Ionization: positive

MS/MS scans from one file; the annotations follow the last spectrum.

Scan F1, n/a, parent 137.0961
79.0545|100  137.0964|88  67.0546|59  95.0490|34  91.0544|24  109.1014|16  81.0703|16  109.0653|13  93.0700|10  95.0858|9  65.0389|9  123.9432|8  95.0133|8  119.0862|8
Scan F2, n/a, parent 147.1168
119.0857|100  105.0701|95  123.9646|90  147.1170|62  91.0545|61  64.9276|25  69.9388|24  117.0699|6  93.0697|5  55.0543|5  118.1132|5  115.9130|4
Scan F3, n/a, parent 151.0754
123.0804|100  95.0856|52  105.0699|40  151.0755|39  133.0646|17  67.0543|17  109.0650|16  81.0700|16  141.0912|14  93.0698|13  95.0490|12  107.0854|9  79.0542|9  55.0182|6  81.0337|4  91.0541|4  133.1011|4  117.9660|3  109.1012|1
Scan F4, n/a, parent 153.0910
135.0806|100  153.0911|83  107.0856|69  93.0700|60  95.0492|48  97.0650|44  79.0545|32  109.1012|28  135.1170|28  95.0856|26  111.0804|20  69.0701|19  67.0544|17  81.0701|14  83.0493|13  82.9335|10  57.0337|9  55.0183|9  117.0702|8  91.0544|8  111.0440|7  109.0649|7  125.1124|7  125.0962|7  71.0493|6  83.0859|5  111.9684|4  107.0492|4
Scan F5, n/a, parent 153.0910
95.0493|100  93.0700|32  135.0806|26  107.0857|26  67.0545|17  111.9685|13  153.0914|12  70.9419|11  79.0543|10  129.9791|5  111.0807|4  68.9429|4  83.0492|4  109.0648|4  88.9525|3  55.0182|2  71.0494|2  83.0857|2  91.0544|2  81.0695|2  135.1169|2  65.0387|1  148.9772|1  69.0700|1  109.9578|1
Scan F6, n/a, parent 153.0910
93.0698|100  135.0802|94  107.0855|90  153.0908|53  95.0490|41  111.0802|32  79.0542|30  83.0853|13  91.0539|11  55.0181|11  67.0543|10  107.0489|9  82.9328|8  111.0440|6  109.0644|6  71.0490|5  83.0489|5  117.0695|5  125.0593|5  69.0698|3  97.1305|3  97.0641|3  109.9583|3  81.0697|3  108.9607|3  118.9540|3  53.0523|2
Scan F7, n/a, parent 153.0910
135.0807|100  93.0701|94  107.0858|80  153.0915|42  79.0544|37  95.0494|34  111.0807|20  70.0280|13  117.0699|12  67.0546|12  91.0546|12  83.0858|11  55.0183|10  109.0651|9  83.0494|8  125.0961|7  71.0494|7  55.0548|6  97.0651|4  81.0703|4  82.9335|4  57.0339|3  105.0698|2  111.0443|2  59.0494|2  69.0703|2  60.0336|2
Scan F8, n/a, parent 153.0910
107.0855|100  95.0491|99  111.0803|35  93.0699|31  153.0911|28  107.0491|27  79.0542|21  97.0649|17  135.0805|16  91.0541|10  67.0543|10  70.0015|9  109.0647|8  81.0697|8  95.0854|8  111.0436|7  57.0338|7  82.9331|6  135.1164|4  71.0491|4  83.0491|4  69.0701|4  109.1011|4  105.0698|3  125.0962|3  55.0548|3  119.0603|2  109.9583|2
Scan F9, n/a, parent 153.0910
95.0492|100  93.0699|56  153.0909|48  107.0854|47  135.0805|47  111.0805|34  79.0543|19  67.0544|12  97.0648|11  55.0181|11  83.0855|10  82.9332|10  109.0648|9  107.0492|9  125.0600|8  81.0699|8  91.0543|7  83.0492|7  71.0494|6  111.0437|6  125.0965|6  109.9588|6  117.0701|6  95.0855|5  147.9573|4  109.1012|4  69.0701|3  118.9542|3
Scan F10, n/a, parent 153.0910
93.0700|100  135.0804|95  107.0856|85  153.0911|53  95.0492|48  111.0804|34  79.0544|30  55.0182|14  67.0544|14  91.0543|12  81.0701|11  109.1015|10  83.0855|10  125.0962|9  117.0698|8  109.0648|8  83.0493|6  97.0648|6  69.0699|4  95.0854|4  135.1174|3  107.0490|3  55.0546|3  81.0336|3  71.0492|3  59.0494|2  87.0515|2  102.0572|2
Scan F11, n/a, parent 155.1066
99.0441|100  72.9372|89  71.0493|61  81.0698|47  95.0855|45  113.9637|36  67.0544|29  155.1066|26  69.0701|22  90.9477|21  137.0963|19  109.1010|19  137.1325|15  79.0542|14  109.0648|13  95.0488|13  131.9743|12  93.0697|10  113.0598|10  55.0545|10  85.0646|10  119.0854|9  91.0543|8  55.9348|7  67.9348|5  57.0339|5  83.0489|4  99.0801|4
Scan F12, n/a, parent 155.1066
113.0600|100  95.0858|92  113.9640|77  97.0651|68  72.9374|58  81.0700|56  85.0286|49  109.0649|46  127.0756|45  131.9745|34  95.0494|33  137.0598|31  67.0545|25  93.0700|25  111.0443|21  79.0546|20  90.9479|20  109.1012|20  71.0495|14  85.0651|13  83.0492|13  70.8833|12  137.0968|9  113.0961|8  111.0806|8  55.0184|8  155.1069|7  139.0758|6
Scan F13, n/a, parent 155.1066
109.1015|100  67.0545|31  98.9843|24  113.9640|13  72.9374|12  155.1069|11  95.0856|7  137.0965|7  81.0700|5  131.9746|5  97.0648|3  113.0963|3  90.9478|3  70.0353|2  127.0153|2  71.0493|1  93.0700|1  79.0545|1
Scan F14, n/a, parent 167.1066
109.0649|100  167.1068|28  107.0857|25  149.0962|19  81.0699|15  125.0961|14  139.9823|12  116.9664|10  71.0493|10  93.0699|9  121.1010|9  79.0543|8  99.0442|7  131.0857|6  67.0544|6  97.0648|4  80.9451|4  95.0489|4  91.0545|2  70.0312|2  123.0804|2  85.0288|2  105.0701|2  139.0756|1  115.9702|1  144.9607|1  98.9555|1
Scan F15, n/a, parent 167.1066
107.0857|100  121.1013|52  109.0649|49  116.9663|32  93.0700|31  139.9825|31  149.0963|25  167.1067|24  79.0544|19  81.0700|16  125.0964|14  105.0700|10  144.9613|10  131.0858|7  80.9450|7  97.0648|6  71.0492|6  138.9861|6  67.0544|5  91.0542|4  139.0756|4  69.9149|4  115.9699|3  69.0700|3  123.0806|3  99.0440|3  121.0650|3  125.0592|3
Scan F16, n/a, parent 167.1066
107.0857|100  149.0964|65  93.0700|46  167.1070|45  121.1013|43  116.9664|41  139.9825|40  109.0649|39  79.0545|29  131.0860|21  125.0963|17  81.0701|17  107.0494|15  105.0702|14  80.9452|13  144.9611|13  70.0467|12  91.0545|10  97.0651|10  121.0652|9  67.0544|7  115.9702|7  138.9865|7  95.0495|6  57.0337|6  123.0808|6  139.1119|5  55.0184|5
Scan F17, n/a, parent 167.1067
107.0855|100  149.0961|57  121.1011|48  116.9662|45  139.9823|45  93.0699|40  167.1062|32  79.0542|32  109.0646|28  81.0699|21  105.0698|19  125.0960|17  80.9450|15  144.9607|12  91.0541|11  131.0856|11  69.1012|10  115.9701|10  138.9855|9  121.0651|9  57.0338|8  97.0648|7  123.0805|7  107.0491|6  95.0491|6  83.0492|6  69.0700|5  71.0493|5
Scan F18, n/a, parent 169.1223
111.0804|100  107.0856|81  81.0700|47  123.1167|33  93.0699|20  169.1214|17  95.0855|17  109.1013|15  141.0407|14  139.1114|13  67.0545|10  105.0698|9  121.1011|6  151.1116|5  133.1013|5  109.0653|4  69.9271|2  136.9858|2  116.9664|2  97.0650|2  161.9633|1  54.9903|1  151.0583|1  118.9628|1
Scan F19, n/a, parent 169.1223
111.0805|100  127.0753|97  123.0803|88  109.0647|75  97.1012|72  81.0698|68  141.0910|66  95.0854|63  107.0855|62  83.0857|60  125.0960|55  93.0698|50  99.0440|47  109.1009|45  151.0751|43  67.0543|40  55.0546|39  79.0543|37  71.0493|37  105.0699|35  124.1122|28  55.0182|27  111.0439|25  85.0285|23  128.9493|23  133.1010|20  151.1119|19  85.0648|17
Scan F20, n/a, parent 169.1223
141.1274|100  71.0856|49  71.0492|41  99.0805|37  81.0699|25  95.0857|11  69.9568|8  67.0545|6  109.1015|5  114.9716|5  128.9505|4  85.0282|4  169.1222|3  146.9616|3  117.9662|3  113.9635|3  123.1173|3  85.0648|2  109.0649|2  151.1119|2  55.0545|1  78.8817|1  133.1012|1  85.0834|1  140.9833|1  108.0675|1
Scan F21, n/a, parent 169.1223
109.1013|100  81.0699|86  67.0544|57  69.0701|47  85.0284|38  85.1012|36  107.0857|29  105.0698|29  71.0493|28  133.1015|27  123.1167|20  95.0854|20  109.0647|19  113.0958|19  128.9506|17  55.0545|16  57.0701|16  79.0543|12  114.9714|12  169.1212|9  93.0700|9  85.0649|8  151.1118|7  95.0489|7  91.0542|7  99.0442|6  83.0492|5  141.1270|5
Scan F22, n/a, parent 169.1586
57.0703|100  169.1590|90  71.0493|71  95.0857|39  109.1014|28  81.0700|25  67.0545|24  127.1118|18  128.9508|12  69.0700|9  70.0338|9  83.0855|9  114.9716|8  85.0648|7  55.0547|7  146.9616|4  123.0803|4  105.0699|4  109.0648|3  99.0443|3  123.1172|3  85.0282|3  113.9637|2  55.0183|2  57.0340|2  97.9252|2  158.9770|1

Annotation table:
F1 (137.0961): Composition C9H13O+; not identified further.
Assigned peaks: m/z 137.0964 C9H13O+ precursor; m/z 119.0862 C9H11+ (loss of H2O); m/z 109.1014 C8H13+ (loss of CO); m/z 109.0653 C7H9O+ (loss of C2H4); m/z 95.0858 C7H11+ (loss of C2H2O); m/z 95.0490 C6H7O+ (loss of C3H6); m/z 93.0700 C7H9+ (loss of C2H4O); m/z 91.0544 C7H7+ (loss of C2H6O); m/z 81.0703 C6H9+ (loss of C3H4O); m/z 79.0545 C6H7+ (loss of C3H6O); m/z 67.0546 C5H7+ (loss of C4H6O); m/z 65.0389 C5H5+ (loss of C4H8O)
F2 (147.1168): Composition C11H15+; not identified further.
Structure candidates for C11H16O [M+H-H2O]+, most likely first: 0.35 p-tert-Butylbenzyl alcohol, CC(C)(C)c1ccc(CO)cc1; 0.05 2-tert-butyl-4-methylidenecyclohexa-2,5-dien-1-ol, C=C1C=CC(O)C(C(C)(C)C)=C1; 0.60 other
Assigned peaks: m/z 147.1170 C11H15+ precursor; m/z 119.0857 C9H11+ (loss of C2H4); m/z 117.0699 C9H9+ (loss of C2H6); m/z 105.0701 C8H9+ (loss of C3H6); m/z 93.0697 C7H9+ (loss of C4H6); m/z 91.0545 C7H7+ (loss of C4H8); m/z 55.0543 C4H7+ (loss of C7H8)
F3 (151.0754): Composition C9H11O2+; not identified further. (p = 1.00).
Structure candidates for C9H12O3 [M+H-H2O]+, most likely first: 0.12 4-(cyclopenten-1-yl)-4-oxobutanoic acid, O=C(O)CCC(=O)C1=CCCC1; 0.08 3-(4-oxocyclohex-2-en-1-yl)propanoic acid, O=C(O)CCC1C=CC(=O)CC1; 0.80 other
Assigned peaks: m/z 151.0755 C9H11O2+ precursor; m/z 133.0646 C9H9O+ (loss of H2O); m/z 123.0804 C8H11O+ (loss of CO); m/z 109.0650 C7H9O+ (loss of C2H2O); m/z 107.0854 C8H11+ (loss of CO2); m/z 105.0699 C8H9+ (loss of CH2O2); m/z 95.0856 C7H11+ (loss of C2O2); m/z 95.0490 C6H7O+ (loss of C3H4O); m/z 93.0698 C7H9+ (loss of C2H2O2); m/z 91.0541 C7H7+ (loss of C2H4O2); m/z 81.0700 C6H9+ (loss of C3H2O2); m/z 81.0337 C5H5O+ (loss of C4H6O); m/z 79.0542 C6H7+ (loss of C3H4O2); m/z 67.0543 C5H7+ (loss of C4H4O2); m/z 55.0182 C3H3O+ (loss of C6H8O)
F4 (153.0910): Composition C9H13O2+; not identified further. (p = 1.00).
Assigned peaks: m/z 153.0911 C9H13O2+ precursor; m/z 135.0806 C9H11O+ (loss of H2O); m/z 125.0962 C8H13O+ (loss of CO); m/z 117.0702 C9H9+ (loss of 2 H2O); m/z 111.0804 C7H11O+ (loss of C2H2O); m/z 111.0440 C6H7O2+ (loss of C3H6); m/z 109.1012 C8H13+ (loss of CO2); m/z 109.0649 C7H9O+ (loss of C2H4O); m/z 107.0856 C8H11+ (loss of CH2O2); m/z 97.0650 C6H9O+ (loss of C3H4O); m/z 95.0856 C7H11+ (loss of C2H2O2); m/z 95.0492 C6H7O+ (loss of C3H6O); m/z 93.0700 C7H9+ (loss of C2H4O2); m/z 91.0544 C7H7+ (loss of C2H6O2); m/z 83.0859 C6H11+ (loss of C3H2O2); m/z 83.0493 C5H7O+ (loss of C4H6O); m/z 81.0701 C6H9+ (loss of C3H4O2); m/z 79.0545 C6H7+ (loss of C3H6O2); m/z 71.0493 C4H7O+ (loss of C5H6O); m/z 69.0701 C5H9+ (loss of C4H4O2); m/z 67.0544 C5H7+ (loss of C4H6O2); m/z 57.0337 C3H5O+ (loss of C6H8O); m/z 55.0183 C3H3O+ (loss of C6H10O)
F5 (153.0910): Composition C9H13O2+; not identified further. (p = 1.00).
Assigned peaks: m/z 153.0914 C9H13O2+ precursor; m/z 135.0806 C9H11O+ (loss of H2O); m/z 111.0807 C7H11O+ (loss of C2H2O); m/z 107.0857 C8H11+ (loss of CH2O2); m/z 95.0493 C6H7O+ (loss of C3H6O); m/z 93.0700 C7H9+ (loss of C2H4O2); m/z 79.0543 C6H7+ (loss of C3H6O2); m/z 67.0545 C5H7+ (loss of C4H6O2)
F6 (153.0910): Composition C9H13O2+; not identified further.
Assigned peaks: m/z 153.0908 C9H13O2+ precursor; m/z 135.0802 C9H11O+ (loss of H2O); m/z 125.0593 C7H9O2+ (loss of C2H4); m/z 117.0695 C9H9+ (loss of 2 H2O); m/z 111.0802 C7H11O+ (loss of C2H2O); m/z 111.0440 C6H7O2+ (loss of C3H6); m/z 109.0644 C7H9O+ (loss of C2H4O); m/z 107.0855 C8H11+ (loss of CH2O2); m/z 107.0489 C7H7O+ (loss of C2H6O); m/z 95.0490 C6H7O+ (loss of C3H6O); m/z 93.0698 C7H9+ (loss of C2H4O2); m/z 91.0539 C7H7+ (loss of C2H6O2); m/z 83.0853 C6H11+ (loss of C3H2O2); m/z 83.0489 C5H7O+ (loss of C4H6O); m/z 79.0542 C6H7+ (loss of C3H6O2); m/z 71.0490 C4H7O+ (loss of C5H6O); m/z 67.0543 C5H7+ (loss of C4H6O2); m/z 55.0181 C3H3O+ (loss of C6H10O)
F7 (153.0910): Composition C9H13O2+; not identified further. (p = 1.00).
Assigned peaks: m/z 153.0915 C9H13O2+ precursor; m/z 135.0807 C9H11O+ (loss of H2O); m/z 125.0961 C8H13O+ (loss of CO); m/z 117.0699 C9H9+ (loss of 2 H2O); m/z 111.0807 C7H11O+ (loss of C2H2O); m/z 109.0651 C7H9O+ (loss of C2H4O); m/z 107.0858 C8H11+ (loss of CH2O2); m/z 95.0494 C6H7O+ (loss of C3H6O); m/z 93.0701 C7H9+ (loss of C2H4O2); m/z 91.0546 C7H7+ (loss of C2H6O2); m/z 83.0858 C6H11+ (loss of C3H2O2); m/z 83.0494 C5H7O+ (loss of C4H6O); m/z 79.0544 C6H7+ (loss of C3H6O2); m/z 71.0494 C4H7O+ (loss of C5H6O); m/z 67.0546 C5H7+ (loss of C4H6O2); m/z 55.0548 C4H7+ (loss of C5H6O2); m/z 55.0183 C3H3O+ (loss of C6H10O)
F8 (153.0910): Composition C9H13O2+; not identified further.
Assigned peaks: m/z 153.0911 C9H13O2+ precursor; m/z 135.0805 C9H11O+ (loss of H2O); m/z 111.0803 C7H11O+ (loss of C2H2O); m/z 111.0436 C6H7O2+ (loss of C3H6); m/z 109.0647 C7H9O+ (loss of C2H4O); m/z 107.0855 C8H11+ (loss of CH2O2); m/z 107.0491 C7H7O+ (loss of C2H6O); m/z 97.0649 C6H9O+ (loss of C3H4O); m/z 95.0854 C7H11+ (loss of C2H2O2); m/z 95.0491 C6H7O+ (loss of C3H6O); m/z 93.0699 C7H9+ (loss of C2H4O2); m/z 91.0541 C7H7+ (loss of C2H6O2); m/z 83.0491 C5H7O+ (loss of C4H6O); m/z 81.0697 C6H9+ (loss of C3H4O2); m/z 79.0542 C6H7+ (loss of C3H6O2); m/z 71.0491 C4H7O+ (loss of C5H6O); m/z 67.0543 C5H7+ (loss of C4H6O2); m/z 57.0338 C3H5O+ (loss of C6H8O)
F9 (153.0910): Composition C9H13O2+; not identified further.
Assigned peaks: m/z 153.0909 C9H13O2+ precursor; m/z 135.0805 C9H11O+ (loss of H2O); m/z 125.0965 C8H13O+ (loss of CO); m/z 125.0600 C7H9O2+ (loss of C2H4); m/z 117.0701 C9H9+ (loss of 2 H2O); m/z 111.0805 C7H11O+ (loss of C2H2O); m/z 111.0437 C6H7O2+ (loss of C3H6); m/z 109.0648 C7H9O+ (loss of C2H4O); m/z 107.0854 C8H11+ (loss of CH2O2); m/z 107.0492 C7H7O+ (loss of C2H6O); m/z 97.0648 C6H9O+ (loss of C3H4O); m/z 95.0855 C7H11+ (loss of C2H2O2); m/z 95.0492 C6H7O+ (loss of C3H6O); m/z 93.0699 C7H9+ (loss of C2H4O2); m/z 91.0543 C7H7+ (loss of C2H6O2); m/z 83.0855 C6H11+ (loss of C3H2O2); m/z 83.0492 C5H7O+ (loss of C4H6O); m/z 81.0699 C6H9+ (loss of C3H4O2); m/z 79.0543 C6H7+ (loss of C3H6O2); m/z 71.0494 C4H7O+ (loss of C5H6O); m/z 67.0544 C5H7+ (loss of C4H6O2); m/z 55.0181 C3H3O+ (loss of C6H10O)
F10 (153.0910): Composition C9H13O2+; not identified further. (p = 1.00).
Assigned peaks: m/z 153.0911 C9H13O2+ precursor; m/z 135.0804 C9H11O+ (loss of H2O); m/z 125.0962 C8H13O+ (loss of CO); m/z 117.0698 C9H9+ (loss of 2 H2O); m/z 111.0804 C7H11O+ (loss of C2H2O); m/z 109.1015 C8H13+ (loss of CO2); m/z 109.0648 C7H9O+ (loss of C2H4O); m/z 107.0856 C8H11+ (loss of CH2O2); m/z 97.0648 C6H9O+ (loss of C3H4O); m/z 95.0492 C6H7O+ (loss of C3H6O); m/z 93.0700 C7H9+ (loss of C2H4O2); m/z 91.0543 C7H7+ (loss of C2H6O2); m/z 83.0855 C6H11+ (loss of C3H2O2); m/z 83.0493 C5H7O+ (loss of C4H6O); m/z 81.0701 C6H9+ (loss of C3H4O2); m/z 79.0544 C6H7+ (loss of C3H6O2); m/z 69.0699 C5H9+ (loss of C4H4O2); m/z 67.0544 C5H7+ (loss of C4H6O2); m/z 55.0182 C3H3O+ (loss of C6H10O)
F11 (155.1066): C9H15O2+; most likely C9H14O2 as [M+H]+. No structure assigned. (p = 0.92).
Assigned peaks: m/z 155.1066 C9H15O2+ precursor; m/z 137.0963 C9H13O+ (loss of H2O); m/z 119.0854 C9H11+ (loss of 2 H2O); m/z 113.0598 C6H9O2+ (loss of C3H6); m/z 109.1010 C8H13+ (loss of CH2O2); m/z 109.0648 C7H9O+ (loss of C2H6O); m/z 99.0801 C6H11O+ (loss of C3H4O); m/z 99.0441 C5H7O2+ (loss of C4H8); m/z 95.0855 C7H11+ (loss of C2H4O2); m/z 95.0488 C6H7O+ (loss of C3H8O); m/z 93.0697 C7H9+ (loss of C2H6O2); m/z 91.0543 C7H7+ (loss of C2H8O2); m/z 85.0646 C5H9O+ (loss of C4H6O); m/z 83.0489 C5H7O+ (loss of C4H8O); m/z 81.0698 C6H9+ (loss of C3H6O2); m/z 79.0542 C6H7+ (loss of C3H8O2); m/z 71.0493 C4H7O+ (loss of C5H8O); m/z 69.0701 C5H9+ (loss of C4H6O2); m/z 67.0544 C5H7+ (loss of C4H8O2); m/z 57.0339 C3H5O+ (loss of C6H10O); m/z 55.0545 C4H7+
F12 (155.1066): C9H15O2+; most likely C9H14O2 as [M+H]+. No structure assigned.
Structure candidates for C9H14O2 [M+H]+, most likely first: 0.06 4-methyloct-3-ene-2,7-dione, CC(=O)C=C(C)CCC(C)=O; 0.06 3-methyloct-3-ene-2,7-dione, CC(=O)CCC=C(C)C(C)=O; 0.88 other
Assigned peaks: m/z 155.1069 C9H15O2+ precursor; m/z 139.0758 C8H11O2+ (loss of CH4); m/z 137.0968 C9H13O+ (loss of H2O); m/z 127.0756 C7H11O2+ (loss of C2H4); m/z 113.0961 C7H13O+ (loss of C2H2O); m/z 113.0600 C6H9O2+ (loss of C3H6); m/z 111.0806 C7H11O+ (loss of C2H4O); m/z 111.0443 C6H7O2+ (loss of C3H8); m/z 109.1012 C8H13+ (loss of CH2O2); m/z 109.0649 C7H9O+ (loss of C2H6O); m/z 97.0651 C6H9O+ (loss of C3H6O); m/z 95.0858 C7H11+ (loss of C2H4O2); m/z 95.0494 C6H7O+ (loss of C3H8O); m/z 93.0700 C7H9+ (loss of C2H6O2); m/z 85.0651 C5H9O+ (loss of C4H6O); m/z 85.0286 C4H5O2+ (loss of C5H10); m/z 83.0492 C5H7O+ (loss of C4H8O); m/z 81.0700 C6H9+ (loss of C3H6O2); m/z 79.0546 C6H7+ (loss of C3H8O2); m/z 71.0495 C4H7O+ (loss of C5H8O); m/z 67.0545 C5H7+ (loss of C4H8O2); m/z 55.0184 C3H3O+
F13 (155.1066): C9H15O2+; most likely C9H14O2 as [M+H]+. No structure assigned. (p = 0.86).
Assigned peaks: m/z 155.1069 C9H15O2+ precursor; m/z 137.0965 C9H13O+ (loss of H2O); m/z 109.1015 C8H13+ (loss of CH2O2); m/z 95.0856 C7H11+ (loss of C2H4O2); m/z 81.0700 C6H9+ (loss of C3H6O2); m/z 67.0545 C5H7+ (loss of C4H8O2)
F14 (167.1066): C10H15O2+; most likely C10H14O2 as [M+H]+. No structure assigned. (p = 0.79).
Assigned peaks: m/z 167.1068 C10H15O2+ precursor; m/z 149.0962 C10H13O+ (loss of H2O); m/z 131.0857 C10H11+ (loss of 2 H2O); m/z 125.0961 C8H13O+ (loss of C2H2O); m/z 121.1010 C9H13+ (loss of CH2O2); m/z 109.0649 C7H9O+ (loss of C3H6O); m/z 107.0857 C8H11+ (loss of C2H4O2); m/z 99.0442 C5H7O2+ (loss of C5H8); m/z 97.0648 C6H9O+ (loss of C4H6O); m/z 93.0699 C7H9+ (loss of C3H6O2); m/z 81.0699 C6H9+ (loss of C4H6O2); m/z 79.0543 C6H7+ (loss of C4H8O2); m/z 71.0493 C4H7O+ (loss of C6H8O); m/z 67.0544 C5H7+
F15 (167.1066): C10H15O2+; most likely C10H14O2 as [M+H]+. No structure assigned.
Assigned peaks: m/z 167.1067 C10H15O2+ precursor; m/z 149.0963 C10H13O+ (loss of H2O); m/z 139.0756 C8H11O2+ (loss of C2H4); m/z 131.0858 C10H11+ (loss of 2 H2O); m/z 125.0964 C8H13O+ (loss of C2H2O); m/z 121.1013 C9H13+ (loss of CH2O2); m/z 109.0649 C7H9O+ (loss of C3H6O); m/z 107.0857 C8H11+ (loss of C2H4O2); m/z 105.0700 C8H9+ (loss of C2H6O2); m/z 97.0648 C6H9O+ (loss of C4H6O); m/z 93.0700 C7H9+ (loss of C3H6O2); m/z 91.0542 C7H7+ (loss of C3H8O2); m/z 81.0700 C6H9+ (loss of C4H6O2); m/z 79.0544 C6H7+ (loss of C4H8O2); m/z 71.0492 C4H7O+ (loss of C6H8O); m/z 67.0544 C5H7+
F16 (167.1066): Composition C10H15O2+; not identified further. (p = 1.00).
Assigned peaks: m/z 167.1070 C10H15O2+ precursor; m/z 149.0964 C10H13O+ (loss of H2O); m/z 139.1119 C9H15O+ (loss of CO); m/z 131.0860 C10H11+ (loss of 2 H2O); m/z 125.0963 C8H13O+ (loss of C2H2O); m/z 123.0808 C8H11O+ (loss of C2H4O); m/z 121.1013 C9H13+ (loss of CH2O2); m/z 121.0652 C8H9O+ (loss of C2H6O); m/z 109.0649 C7H9O+ (loss of C3H6O); m/z 107.0857 C8H11+ (loss of C2H4O2); m/z 107.0494 C7H7O+ (loss of C3H8O); m/z 105.0702 C8H9+ (loss of C2H6O2); m/z 97.0651 C6H9O+ (loss of C4H6O); m/z 95.0495 C6H7O+ (loss of C4H8O); m/z 93.0700 C7H9+ (loss of C3H6O2); m/z 91.0545 C7H7+ (loss of C3H8O2); m/z 81.0701 C6H9+ (loss of C4H6O2); m/z 79.0545 C6H7+ (loss of C4H8O2); m/z 67.0544 C5H7+; m/z 57.0337 C3H5O+; m/z 55.0184 C3H3O+
F17 (167.1067): Composition C10H15O2+; not identified further.
Assigned peaks: m/z 167.1062 C10H15O2+ precursor; m/z 149.0961 C10H13O+ (loss of H2O); m/z 131.0856 C10H11+ (loss of 2 H2O); m/z 125.0960 C8H13O+ (loss of C2H2O); m/z 123.0805 C8H11O+ (loss of C2H4O); m/z 121.1011 C9H13+ (loss of CH2O2); m/z 121.0651 C8H9O+ (loss of C2H6O); m/z 109.0646 C7H9O+ (loss of C3H6O); m/z 107.0855 C8H11+ (loss of C2H4O2); m/z 107.0491 C7H7O+ (loss of C3H8O); m/z 105.0698 C8H9+ (loss of C2H6O2); m/z 97.0648 C6H9O+ (loss of C4H6O); m/z 95.0491 C6H7O+ (loss of C4H8O); m/z 93.0699 C7H9+ (loss of C3H6O2); m/z 91.0541 C7H7+ (loss of C3H8O2); m/z 83.0492 C5H7O+ (loss of C5H8O); m/z 81.0699 C6H9+ (loss of C4H6O2); m/z 79.0542 C6H7+ (loss of C4H8O2); m/z 71.0493 C4H7O+ (loss of C6H8O); m/z 69.0700 C5H9+ (loss of C5H6O2); m/z 57.0338 C3H5O+
F18 (169.1223): C10H17O2+; most likely C10H16O2 as [M+H]+. No structure assigned. (p = 0.84).
Assigned peaks: m/z 169.1214 C10H17O2+ precursor; m/z 151.1116 C10H15O+ (loss of H2O); m/z 139.1114 C9H15O+ (loss of CH2O); m/z 133.1013 C10H13+ (loss of 2 H2O); m/z 123.1167 C9H15+ (loss of CH2O2); m/z 121.1011 C9H13+ (loss of CH4O2); m/z 111.0804 C7H11O+ (loss of C3H6O); m/z 109.1013 C8H13+ (loss of C2H4O2); m/z 109.0653 C7H9O+ (loss of C3H8O); m/z 107.0856 C8H11+ (loss of C2H6O2); m/z 105.0698 C8H9+ (loss of C2H8O2); m/z 95.0855 C7H11+ (loss of C3H6O2); m/z 93.0699 C7H9+ (loss of C3H8O2); m/z 81.0700 C6H9+ (loss of C4H8O2); m/z 67.0545 C5H7+
F19 (169.1223): Composition C10H17O2+; not identified further.
Assigned peaks: m/z 151.1119 C10H15O+ (loss of H2O); m/z 141.0910 C8H13O2+ (loss of C2H4); m/z 133.1010 C10H13+ (loss of 2 H2O); m/z 127.0753 C7H11O2+ (loss of C3H6); m/z 125.0960 C8H13O+ (loss of C2H4O); m/z 123.0803 C8H11O+ (loss of C2H6O); m/z 111.0805 C7H11O+ (loss of C3H6O); m/z 111.0439 C6H7O2+ (loss of C4H10); m/z 109.1009 C8H13+ (loss of C2H4O2); m/z 109.0647 C7H9O+ (loss of C3H8O); m/z 107.0855 C8H11+ (loss of C2H6O2); m/z 105.0699 C8H9+ (loss of C2H8O2); m/z 99.0440 C5H7O2+ (loss of C5H10); m/z 97.1012 C7H13+ (loss of C3H4O2); m/z 95.0854 C7H11+ (loss of C3H6O2); m/z 93.0698 C7H9+ (loss of C3H8O2); m/z 85.0648 C5H9O+ (loss of C5H8O); m/z 85.0285 C4H5O2+ (loss of C6H12); m/z 83.0857 C6H11+ (loss of C4H6O2); m/z 81.0698 C6H9+ (loss of C4H8O2); m/z 79.0543 C6H7+ (loss of C4H10O2); m/z 71.0493 C4H7O+ (loss of C6H10O); m/z 67.0543 C5H7+; m/z 55.0546 C4H7+; m/z 55.0182 C3H3O+
F20 (169.1223): Composition C10H17O2+; not identified further.
Assigned peaks: m/z 169.1222 C10H17O2+ precursor; m/z 141.1274 C9H17O+ (loss of CO); m/z 109.1015 C8H13+ (loss of C2H4O2); m/z 99.0805 C6H11O+ (loss of C4H6O); m/z 95.0857 C7H11+ (loss of C3H6O2); m/z 85.0282 C4H5O2+ (loss of C6H12); m/z 81.0699 C6H9+ (loss of C4H8O2); m/z 71.0856 C5H11+ (loss of C5H6O2); m/z 71.0492 C4H7O+ (loss of C6H10O); m/z 67.0545 C5H7+
F21 (169.1223): Composition C10H17O2+; not identified further.
Assigned peaks: m/z 169.1212 C10H17O2+ precursor; m/z 151.1118 C10H15O+ (loss of H2O); m/z 141.1270 C9H17O+ (loss of CO); m/z 133.1015 C10H13+ (loss of 2 H2O); m/z 123.1167 C9H15+ (loss of CH2O2); m/z 113.0958 C7H13O+ (loss of C3H4O); m/z 109.1013 C8H13+ (loss of C2H4O2); m/z 109.0647 C7H9O+ (loss of C3H8O); m/z 107.0857 C8H11+ (loss of C2H6O2); m/z 105.0698 C8H9+ (loss of C2H8O2); m/z 99.0442 C5H7O2+ (loss of C5H10); m/z 95.0854 C7H11+ (loss of C3H6O2); m/z 95.0489 C6H7O+ (loss of C4H10O); m/z 93.0700 C7H9+ (loss of C3H8O2); m/z 91.0542 C7H7+ (loss of C3H10O2); m/z 85.1012 C6H13+ (loss of C4H4O2); m/z 85.0649 C5H9O+ (loss of C5H8O); m/z 85.0284 C4H5O2+ (loss of C6H12); m/z 83.0492 C5H7O+ (loss of C5H10O); m/z 81.0699 C6H9+ (loss of C4H8O2); m/z 79.0543 C6H7+ (loss of C4H10O2); m/z 71.0493 C4H7O+ (loss of C6H10O); m/z 69.0701 C5H9+; m/z 67.0544 C5H7+; m/z 57.0701 C4H9+; m/z 55.0545 C4H7+
F22 (169.1586): Composition C11H21O+; not identified further.
Assigned peaks: m/z 169.1590 C11H21O+ precursor; m/z 127.1118 C8H15O+ (loss of C3H6); m/z 109.1014 C8H13+ (loss of C3H8O); m/z 95.0857 C7H11+ (loss of C4H10O); m/z 85.0648 C5H9O+ (loss of C6H12); m/z 83.0855 C6H11+ (loss of C5H10O); m/z 81.0700 C6H9+ (loss of C5H12O); m/z 71.0493 C4H7O+ (loss of C7H14); m/z 69.0700 C5H9+; m/z 67.0545 C5H7+; m/z 57.0703 C4H9+; m/z 55.0547 C4H7+
